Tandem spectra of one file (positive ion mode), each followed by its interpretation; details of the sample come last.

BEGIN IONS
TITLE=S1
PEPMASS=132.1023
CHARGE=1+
86.0966 100 C5H12N+ (loss of CH2O2)
88.1021 4
98.9944 4
105.0462 4
107.0460 6
112.0156 5
113.9629 5
115.0720 6
121.0215 5
121.0646 3
132.1016 87 C6H14NO2+ precursor
END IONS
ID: Likely formula C6H13NO2 ([M+H]+, ion C6H14NO2+). Confidence 0.99. Eluted at 2.6 min.
Ranked candidates for C6H13NO2 [M+H]+: Isoleucine, CCC(C)C(N)C(=O)O: 0.20; Leucine, CC(C)CC(N)C(=O)O: 0.05; (2-amino-3-methylbutan-2-yl) formate, CC(C)C(C)(N)OC=O: 0.04; none of these: 0.71

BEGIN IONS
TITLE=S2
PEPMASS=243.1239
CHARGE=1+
119.0859 24 C9H11+
121.0996 13
125.0603 9 C7H9O2+
137.0981 5
161.0965 20 C11H13O+ (loss of CH6O4)
163.1129 6 C11H15O+ (loss of CH4O4)
165.0913 36 C10H13O2+ (loss of C2H6O3)
166.0958 8
179.1064 86 C11H15O2+ (loss of CH2O2 + H2O)
180.1055 6
189.0943 10
191.1110 7
207.1027 19 C12H15O3+ (loss of 2 H2O)
209.1180 11
225.1130 100 C12H17O4+ (loss of H2O)
226.1119 8
227.1267 22
243.1238 10 C12H19O5+ precursor
END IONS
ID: Likely formula C12H18O5 ([M+H]+, ion C12H19O5+). Confidence 0.96. Eluted at 2.6 min.
Ranked candidates for C12H18O5 [M+H]+: O=C(O)CCC12CCCCC1(O)OC(=O)CC2: 0.10; O=C(O)CCC1(CCC(=O)O)CCCCC1=O: 0.09; O=C(O)CCCCC1C(=O)CCC1CC(=O)O (in silico): 0.07; CC1CCC(CC(=O)O)C(CCC(=O)O)C1=O: 0.05; 3-[3-(2-carboxyethyl)-2-oxocyclohexyl]propanoic acid, O=C(O)CCC1CCCC(CCC(=O)O)C1=O: 0.04; none of these: 0.65

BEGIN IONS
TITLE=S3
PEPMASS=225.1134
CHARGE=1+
119.0846 59
121.0675 14
131.0837 10
133.1033 19
134.1040 10
136.0979 10
137.0928 22
149.0593 16 C9H9O2+ (loss of C3H8O2)
161.0976 28 C11H13O+ (loss of CH2O2 + H2O)
165.0925 89 C10H13O2+ (loss of C2H4O2)
166.0936 20
179.1079 100 C11H15O2+ (loss of CH2O2)
190.0963 12
191.1049 20
207.1035 16 C12H15O3+ (loss of H2O)
208.1122 13
209.1161 15
225.1129 19 C12H17O4+ precursor
END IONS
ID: Ion formula C12H17O4+; adduct and structure open. Confidence 0.97. Eluted at 2.6 min.

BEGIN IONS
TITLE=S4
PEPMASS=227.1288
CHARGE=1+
97.0653 13 C6H9O+
98.9739 14
120.8442 11
121.1020 100 C9H13+
122.1062 10
135.1173 27 C10H15+ (loss of C2H4O4)
145.0999 13
149.0976 11 C10H13O+ (loss of C2H6O3)
152.1198 12
163.0611 11
163.1116 25 C11H15O+ (loss of CH2O2 + H2O)
181.1183 14
182.1311 18
191.1069 50 C12H15O2+ (loss of 2 H2O)
192.1144 13 C12H16O2+•
209.1167 32 C12H17O3+ (loss of H2O)
210.1204 14
227.1276 79 C12H19O4+ precursor
END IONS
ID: Ion formula C12H19O4+; adduct and structure open. Confidence 0.99. Eluted at 2.6 min.

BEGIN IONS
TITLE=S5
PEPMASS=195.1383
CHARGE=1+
79.0528 20
89.0582 8
93.0712 7 C7H9+
95.0832 16
115.9555 7
120.0798 8
124.0115 9
127.1331 8
129.9146 7
135.1163 100 C10H15+ (loss of C2H4O2)
136.1178 18
137.0622 9
141.0276 9
142.9822 8
154.9680 12
164.1359 13
177.1233 14
195.1381 75 C12H19O2+ precursor
END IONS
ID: Ion formula C12H19O2+; adduct and structure open. Confidence 1.00. Eluted at 2.6 min.
Ranked candidates for C12H18O2 [M+H]+: C=C(C)C1CC=C(C)C(OC(C)=O)C1: 0.11; 2-(4-methylcyclohex-3-en-1-yl)prop-1-enyl acetate, CC(=O)OC=C(C)C1CC=C(C)CC1: 0.06; 2-[(1R)-2-pent-2-enylcyclopent-2-en-1-yl]acetic acid, CCC=CCC1=CCCC1CC(=O)O: 0.06; none of these: 0.77

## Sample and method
Organism or sample type: Mus musculus
MS platform: maXis
Study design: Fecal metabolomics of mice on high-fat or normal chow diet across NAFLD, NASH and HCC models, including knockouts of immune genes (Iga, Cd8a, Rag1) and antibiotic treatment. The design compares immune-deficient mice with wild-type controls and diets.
Time: 6 months
Strain: C57Bl/6
Antibiotics: none
Genotype: Cd8a knockout
Health: NASH, CD8KO
Treatment: normal chow diet
Material: feces
Extract: ethanol-water (9:1)
Method: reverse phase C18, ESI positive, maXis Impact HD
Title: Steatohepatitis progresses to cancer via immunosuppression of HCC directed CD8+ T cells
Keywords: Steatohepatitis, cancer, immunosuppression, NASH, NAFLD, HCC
